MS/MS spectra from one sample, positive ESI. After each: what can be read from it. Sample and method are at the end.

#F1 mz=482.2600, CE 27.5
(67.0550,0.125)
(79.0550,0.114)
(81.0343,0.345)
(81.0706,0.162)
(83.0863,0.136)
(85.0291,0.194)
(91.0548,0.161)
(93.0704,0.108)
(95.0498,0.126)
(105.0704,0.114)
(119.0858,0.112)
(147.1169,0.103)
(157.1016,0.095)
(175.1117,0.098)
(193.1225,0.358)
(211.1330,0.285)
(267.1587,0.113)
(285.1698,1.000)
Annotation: Likely formula C21H36O11 ([M+NH4]+, ion C21H40NO11+). (p = 0.95).
Peaks: 67.0550 = C5H7+ | 79.0550 = C6H7+ | 81.0343 = C5H5O+ | 81.0706 = C6H9+ | 83.0863 = C6H11+ | 85.0291 = C4H5O2+ | 91.0548 = C7H7+ | 93.0704 = C7H9+ | 95.0498 = C6H7O+ | 105.0704 = C8H9+ | 119.0858 = C9H11+ | 147.1169 = C11H15+ | 157.1016 = C12H13+ | 175.1117 = C12H15O+ | 193.1225 = C12H17O2+ | 211.1330 = C12H19O3+ | 285.1698 = C15H25O5+

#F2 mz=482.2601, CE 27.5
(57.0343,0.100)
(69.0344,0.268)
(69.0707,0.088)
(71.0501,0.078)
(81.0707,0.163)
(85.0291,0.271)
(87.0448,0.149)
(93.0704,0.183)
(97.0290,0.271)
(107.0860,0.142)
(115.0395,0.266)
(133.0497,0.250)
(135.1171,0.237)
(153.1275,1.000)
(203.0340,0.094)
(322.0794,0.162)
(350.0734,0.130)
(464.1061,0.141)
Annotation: Likely formula C21H36O11 ([M+NH4]+, ion C21H40NO11+). (p = 0.96).
Peaks: 57.0343 = C3H5O+ | 69.0344 = C4H5O+ | 69.0707 = C5H9+ | 71.0501 = C4H7O+ | 81.0707 = C6H9+ | 85.0291 = C4H5O2+ | 87.0448 = C4H7O2+ | 93.0704 = C7H9+ | 97.0290 = C5H5O2+ | 107.0860 = C8H11+ | 115.0395 = C5H7O3+ | 133.0497 = C5H9O4+ | 135.1171 = C10H15+ | 153.1275 = C10H17O+ | 203.0340 = C11H7O4+

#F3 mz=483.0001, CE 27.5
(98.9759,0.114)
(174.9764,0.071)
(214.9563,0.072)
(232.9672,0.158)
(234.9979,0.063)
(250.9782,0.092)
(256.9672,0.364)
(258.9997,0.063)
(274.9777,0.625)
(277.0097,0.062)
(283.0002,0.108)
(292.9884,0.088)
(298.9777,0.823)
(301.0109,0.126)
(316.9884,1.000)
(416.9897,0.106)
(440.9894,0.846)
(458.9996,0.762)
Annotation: Unassigned.

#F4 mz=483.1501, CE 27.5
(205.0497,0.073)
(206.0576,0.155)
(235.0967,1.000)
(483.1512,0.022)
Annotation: Ion formula C22H27O12+; adduct and structure open. (p = 0.99).
Peaks: 205.0497 = C11H9O4+ | 206.0576 = C11H10O4+• | 235.0967 = C13H15O4+ | 483.1512 = C22H27O12+ (precursor)

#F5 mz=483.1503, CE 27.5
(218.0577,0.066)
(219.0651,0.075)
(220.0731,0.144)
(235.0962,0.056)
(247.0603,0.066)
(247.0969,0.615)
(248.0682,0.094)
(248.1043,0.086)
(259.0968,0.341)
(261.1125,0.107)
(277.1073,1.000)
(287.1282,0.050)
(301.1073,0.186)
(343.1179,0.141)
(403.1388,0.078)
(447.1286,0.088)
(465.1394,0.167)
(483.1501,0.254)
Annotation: Likely formula C22H26O12 ([M+H]+, ion C22H27O12+). Likely class: Organooxygen compounds. (p = 1.00).
Peaks: 219.0651 = C12H11O4+ | 220.0731 = C12H12O4+• | 235.0962 = C13H15O4+ | 247.0603 = C13H11O5+ | 247.0969 = C14H15O4+ | 259.0968 = C15H15O4+ | 261.1125 = C15H17O4+ | 277.1073 = C15H17O5+ | 287.1282 = C17H19O4+ | 301.1073 = C17H17O5+ | 343.1179 = C19H19O6+ | 403.1388 = C21H23O8+ (loss of CH4O4) | 447.1286 = C22H23O10+ (loss of 2 H2O) | 465.1394 = C22H25O11+ (loss of H2O) | 483.1501 = C22H27O12+ (precursor)

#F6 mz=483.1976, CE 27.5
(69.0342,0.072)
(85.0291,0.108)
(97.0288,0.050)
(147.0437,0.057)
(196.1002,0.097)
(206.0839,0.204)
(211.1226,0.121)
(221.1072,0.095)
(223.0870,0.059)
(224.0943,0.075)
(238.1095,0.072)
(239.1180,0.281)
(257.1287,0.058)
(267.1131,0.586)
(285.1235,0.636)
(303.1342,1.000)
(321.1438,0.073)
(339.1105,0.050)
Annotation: Likely formula C22H30N2O10 ([M+H]+, ion C22H31N2O10+). (p = 0.92).
Peaks: 69.0342 = C4H5O+ | 85.0291 = C4H5O2+ | 97.0288 = C5H5O2+ | 147.0437 = C9H7O2+ | 206.0839 = C14H10N2+• | 211.1226 = C14H15N2+ | 221.1072 = C15H13N2+ | 223.0870 = C14H11N2O+ | 239.1180 = C15H15N2O+ | 257.1287 = C15H17N2O2+ | 285.1235 = C16H17N2O3+ | 303.1342 = C16H19N2O4+

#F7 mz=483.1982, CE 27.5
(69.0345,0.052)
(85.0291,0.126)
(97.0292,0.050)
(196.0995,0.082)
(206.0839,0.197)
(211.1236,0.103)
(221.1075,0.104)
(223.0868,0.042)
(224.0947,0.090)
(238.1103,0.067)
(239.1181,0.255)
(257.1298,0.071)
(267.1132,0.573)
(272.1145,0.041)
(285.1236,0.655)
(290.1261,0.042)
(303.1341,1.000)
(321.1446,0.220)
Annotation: Likely formula C22H30N2O10 ([M+H]+, ion C22H31N2O10+). (p = 0.93).
Peaks: 69.0345 = C4H5O+ | 85.0291 = C4H5O2+ | 97.0292 = C5H5O2+ | 206.0839 = C14H10N2+• | 211.1236 = C14H15N2+ | 221.1075 = C15H13N2+ | 223.0868 = C14H11N2O+ | 239.1181 = C15H15N2O+ | 257.1298 = C15H17N2O2+ | 285.1236 = C16H17N2O3+ | 303.1341 = C16H19N2O4+ | 321.1446 = C16H21N2O5+

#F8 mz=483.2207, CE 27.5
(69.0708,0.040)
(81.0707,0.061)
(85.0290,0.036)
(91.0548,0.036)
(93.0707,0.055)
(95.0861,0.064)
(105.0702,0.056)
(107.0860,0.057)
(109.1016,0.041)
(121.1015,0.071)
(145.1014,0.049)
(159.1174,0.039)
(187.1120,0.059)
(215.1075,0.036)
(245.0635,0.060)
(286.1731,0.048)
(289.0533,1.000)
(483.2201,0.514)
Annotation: Likely formula C22H36O10 ([M+Na]+, ion C22H36NaO10+). (p = 0.90).
Peaks: 69.0708 = C5H9+ | 81.0707 = C6H9+ | 93.0707 = C7H9+ | 95.0861 = C7H11+ | 105.0702 = C8H9+ | 107.0860 = C8H11+ | 109.1016 = C8H13+ | 121.1015 = C9H13+ | 145.1014 = C11H13+ | 187.1120 = C13H15O+ | 245.0635 = C8H14NaO7+ | 289.0533 = C9H14NaO9+ | 483.2201 = C22H36NaO10+ (precursor)

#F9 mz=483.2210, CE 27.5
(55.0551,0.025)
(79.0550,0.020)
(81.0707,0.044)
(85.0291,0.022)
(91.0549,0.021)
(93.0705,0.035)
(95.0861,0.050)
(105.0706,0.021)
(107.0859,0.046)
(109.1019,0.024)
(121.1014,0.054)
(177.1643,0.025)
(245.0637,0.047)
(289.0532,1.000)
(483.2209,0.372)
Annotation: Likely formula C22H36O10 ([M+Na]+, ion C22H36NaO10+). (p = 0.93).
Peaks: 81.0707 = C6H9+ | 95.0861 = C7H11+ | 107.0859 = C8H11+ | 121.1014 = C9H13+ | 245.0637 = C8H14NaO7+ | 289.0532 = C9H14NaO9+ | 483.2209 = C22H36NaO10+ (precursor)

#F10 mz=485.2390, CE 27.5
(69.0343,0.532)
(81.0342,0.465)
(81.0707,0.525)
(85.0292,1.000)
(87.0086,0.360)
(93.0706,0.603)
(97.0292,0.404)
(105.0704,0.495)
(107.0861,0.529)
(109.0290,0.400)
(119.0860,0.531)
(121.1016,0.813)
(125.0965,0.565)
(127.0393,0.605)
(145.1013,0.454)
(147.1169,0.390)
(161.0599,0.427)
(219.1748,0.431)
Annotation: Ion formula C24H37O10+; adduct and structure open. (p = 1.00).
Peaks: 69.0343 = C4H5O+ | 81.0342 = C5H5O+ | 81.0707 = C6H9+ | 85.0292 = C4H5O2+ | 87.0086 = C3H3O3+ | 93.0706 = C7H9+ | 97.0292 = C5H5O2+ | 105.0704 = C8H9+ | 107.0861 = C8H11+ | 109.0290 = C6H5O2+ | 119.0860 = C9H11+ | 121.1016 = C9H13+ | 125.0965 = C8H13O+ | 127.0393 = C6H7O3+ | 145.1013 = C11H13+ | 147.1169 = C11H15+ | 161.0599 = C10H9O2+ | 219.1748 = C15H23O+

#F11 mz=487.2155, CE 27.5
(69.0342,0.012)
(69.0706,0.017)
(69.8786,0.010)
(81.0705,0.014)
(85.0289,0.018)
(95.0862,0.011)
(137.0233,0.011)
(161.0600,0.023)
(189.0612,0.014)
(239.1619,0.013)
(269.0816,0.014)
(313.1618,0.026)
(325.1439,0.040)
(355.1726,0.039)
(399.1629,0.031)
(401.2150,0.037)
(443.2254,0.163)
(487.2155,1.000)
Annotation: Likely formula C21H36O11 ([M+Na]+, ion C21H36NaO11+). (p = 0.90).
Peaks: 69.0342 = C4H5O+ | 69.0706 = C5H9+ | 81.0705 = C6H9+ | 85.0289 = C4H5O2+ | 95.0862 = C7H11+ | 137.0233 = C7H5O3+ | 161.0600 = C10H9O2+ | 239.1619 = C12H24NaO3+ | 313.1618 = C14H26NaO6+ | 355.1726 = C16H28NaO7+ | 399.1629 = C17H28NaO9+ (loss of C4H8O2) | 401.2150 = C18H34NaO8+ (loss of C3H2O3) | 443.2254 = C20H36NaO9+ (loss of CO2) | 487.2155 = C21H36NaO11+ (precursor)

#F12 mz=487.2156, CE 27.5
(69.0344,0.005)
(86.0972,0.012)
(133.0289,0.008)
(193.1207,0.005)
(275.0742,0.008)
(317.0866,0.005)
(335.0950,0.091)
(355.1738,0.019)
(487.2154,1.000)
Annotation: Unassigned.

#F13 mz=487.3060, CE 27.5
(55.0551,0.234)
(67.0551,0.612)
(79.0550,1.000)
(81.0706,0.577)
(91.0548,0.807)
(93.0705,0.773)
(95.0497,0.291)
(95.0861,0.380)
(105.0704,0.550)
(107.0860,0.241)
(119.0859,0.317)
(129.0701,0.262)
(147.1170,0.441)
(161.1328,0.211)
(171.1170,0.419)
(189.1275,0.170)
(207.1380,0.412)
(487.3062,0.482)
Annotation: Ion formula C29H43O6+; adduct and structure open. (p = 0.95).
Peaks: 55.0551 = C4H7+ | 67.0551 = C5H7+ | 79.0550 = C6H7+ | 81.0706 = C6H9+ | 91.0548 = C7H7+ | 93.0705 = C7H9+ | 95.0497 = C6H7O+ | 95.0861 = C7H11+ | 105.0704 = C8H9+ | 107.0860 = C8H11+ | 119.0859 = C9H11+ | 129.0701 = C10H9+ | 147.1170 = C11H15+ | 161.1328 = C12H17+ | 171.1170 = C13H15+ | 189.1275 = C13H17O+ | 207.1380 = C13H19O2+ | 487.3062 = C29H43O6+ (precursor)

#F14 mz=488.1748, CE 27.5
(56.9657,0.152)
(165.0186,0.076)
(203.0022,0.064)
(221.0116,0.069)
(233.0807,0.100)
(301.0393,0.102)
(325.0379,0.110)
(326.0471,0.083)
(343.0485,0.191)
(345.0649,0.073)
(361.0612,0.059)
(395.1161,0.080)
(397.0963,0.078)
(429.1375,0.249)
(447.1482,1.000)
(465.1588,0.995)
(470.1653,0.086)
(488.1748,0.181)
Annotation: No confident match or formula.

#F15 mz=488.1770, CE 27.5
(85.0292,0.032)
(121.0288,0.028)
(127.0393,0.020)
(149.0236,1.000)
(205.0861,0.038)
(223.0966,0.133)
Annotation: Likely formula C21H26O12 ([M+NH4]+, ion C21H30NO12+). Likely class: Carboxylic acids and derivatives. (p = 0.98).
Peaks: 149.0236 = C8H5O3+ | 223.0966 = C12H15O4+
Possible structures for C21H26O12 [M+NH4]+ (probability): CCCCOC(=O)c1ccccc1C(=O)OC1OC(COC(=O)CC(=O)O)C(O)C(O)C1O (in silico) (17%) | other (83%)

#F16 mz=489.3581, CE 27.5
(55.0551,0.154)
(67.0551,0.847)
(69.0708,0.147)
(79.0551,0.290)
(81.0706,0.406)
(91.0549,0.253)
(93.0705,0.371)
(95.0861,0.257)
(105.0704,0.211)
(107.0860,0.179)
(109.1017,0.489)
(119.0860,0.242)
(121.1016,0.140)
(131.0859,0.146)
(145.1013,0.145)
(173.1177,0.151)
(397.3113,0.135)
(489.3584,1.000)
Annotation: Ion formula C30H49O5+; adduct and structure open. (p = 1.00).
Peaks: 55.0551 = C4H7+ | 67.0551 = C5H7+ | 69.0708 = C5H9+ | 79.0551 = C6H7+ | 81.0706 = C6H9+ | 91.0549 = C7H7+ | 93.0705 = C7H9+ | 95.0861 = C7H11+ | 105.0704 = C8H9+ | 107.0860 = C8H11+ | 109.1017 = C8H13+ | 119.0860 = C9H11+ | 121.1016 = C9H13+ | 131.0859 = C10H11+ | 145.1013 = C11H13+ | 173.1177 = C9H17O3+ | 397.3113 = C27H41O2+ (loss of C3H8O3) | 489.3584 = C30H49O5+ (precursor)

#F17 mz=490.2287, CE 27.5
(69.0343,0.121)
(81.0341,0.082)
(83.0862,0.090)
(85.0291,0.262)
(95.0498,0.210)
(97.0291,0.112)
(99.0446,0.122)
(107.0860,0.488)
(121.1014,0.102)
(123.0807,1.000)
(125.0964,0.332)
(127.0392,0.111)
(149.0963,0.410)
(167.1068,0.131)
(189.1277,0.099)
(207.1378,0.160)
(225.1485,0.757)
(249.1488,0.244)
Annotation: Likely formula C22H32O11 ([M+NH4]+, ion C22H36NO11+). (p = 0.98).
Peaks: 69.0343 = C4H5O+ | 81.0341 = C5H5O+ | 83.0862 = C6H11+ | 85.0291 = C4H5O2+ | 95.0498 = C6H7O+ | 97.0291 = C5H5O2+ | 99.0446 = C5H7O2+ | 107.0860 = C8H11+ | 121.1014 = C9H13+ | 123.0807 = C8H11O+ | 125.0964 = C8H13O+ | 127.0392 = C6H7O3+ | 149.0963 = C10H13O+ | 167.1068 = C10H15O2+ | 189.1277 = C13H17O+ | 207.1378 = C13H19O2+ | 225.1485 = C13H21O3+ | 249.1488 = C15H21O3+

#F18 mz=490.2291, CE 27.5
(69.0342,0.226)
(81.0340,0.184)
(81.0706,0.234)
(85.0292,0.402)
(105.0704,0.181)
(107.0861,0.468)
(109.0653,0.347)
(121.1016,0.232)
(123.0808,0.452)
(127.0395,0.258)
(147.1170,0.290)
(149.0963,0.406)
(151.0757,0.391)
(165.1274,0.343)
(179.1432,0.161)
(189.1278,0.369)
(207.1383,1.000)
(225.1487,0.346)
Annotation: Likely formula C22H32O11 ([M+NH4]+, ion C22H36NO11+). (p = 0.97).
Peaks: 69.0342 = C4H5O+ | 81.0340 = C5H5O+ | 81.0706 = C6H9+ | 85.0292 = C4H5O2+ | 105.0704 = C8H9+ | 107.0861 = C8H11+ | 109.0653 = C7H9O+ | 121.1016 = C9H13+ | 123.0808 = C8H11O+ | 127.0395 = C6H7O3+ | 147.1170 = C11H15+ | 149.0963 = C10H13O+ | 151.0757 = C9H11O2+ | 165.1274 = C11H17O+ | 179.1432 = C12H19O+ | 189.1278 = C13H17O+ | 207.1383 = C13H19O2+ | 225.1487 = C13H21O3+

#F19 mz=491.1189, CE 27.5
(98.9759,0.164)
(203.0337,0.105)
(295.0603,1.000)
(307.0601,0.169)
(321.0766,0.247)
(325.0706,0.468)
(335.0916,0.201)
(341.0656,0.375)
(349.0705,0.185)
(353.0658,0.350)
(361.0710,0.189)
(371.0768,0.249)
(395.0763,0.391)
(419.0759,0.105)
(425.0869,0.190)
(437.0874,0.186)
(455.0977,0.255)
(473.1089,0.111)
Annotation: Likely formula C23H22O12 ([M+H]+, ion C23H23O12+). (p = 0.95).
Peaks: 203.0337 = C11H7O4+ | 295.0603 = C17H11O5+ | 307.0601 = C18H11O5+ | 321.0766 = C19H13O5+ | 325.0706 = C18H13O6+ | 335.0916 = C20H15O5+ | 341.0656 = C18H13O7+ | 349.0705 = C20H13O6+ | 353.0658 = C19H13O7+ | 361.0710 = C21H13O6+ | 371.0768 = C19H15O8+ | 395.0763 = C21H15O8+ (loss of C2H8O4) | 419.0759 = C23H15O8+ (loss of H8O4) | 425.0869 = C22H17O9+ (loss of CH6O3) | 437.0874 = C23H17O9+ (loss of 3 H2O) | 455.0977 = C23H19O10+ (loss of 2 H2O) | 473.1089 = C23H21O11+ (loss of H2O)

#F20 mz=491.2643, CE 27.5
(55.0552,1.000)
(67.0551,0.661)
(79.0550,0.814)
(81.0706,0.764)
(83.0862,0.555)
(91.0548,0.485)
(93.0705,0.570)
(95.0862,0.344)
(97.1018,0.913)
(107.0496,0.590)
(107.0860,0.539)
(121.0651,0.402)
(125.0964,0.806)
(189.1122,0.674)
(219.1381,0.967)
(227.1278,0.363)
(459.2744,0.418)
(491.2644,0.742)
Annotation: Ion formula C27H39O8+; adduct and structure open. (p = 0.93).
Peaks: 55.0552 = C4H7+ | 67.0551 = C5H7+ | 79.0550 = C6H7+ | 81.0706 = C6H9+ | 83.0862 = C6H11+ | 91.0548 = C7H7+ | 93.0705 = C7H9+ | 95.0862 = C7H11+ | 97.1018 = C7H13+ | 107.0496 = C7H7O+ | 107.0860 = C8H11+ | 121.0651 = C8H9O+ | 125.0964 = C8H13O+ | 189.1122 = C9H17O4+ | 219.1381 = C14H19O2+ | 227.1278 = C12H19O4+ | 491.2644 = C27H39O8+ (precursor)

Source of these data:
Species named by the depositors: Rhynchosia volubilis
Acquired on: Q Exactive
Data set: Reference metabolome of Rhynchosia volubilis, several tissues, redundant spectra removed
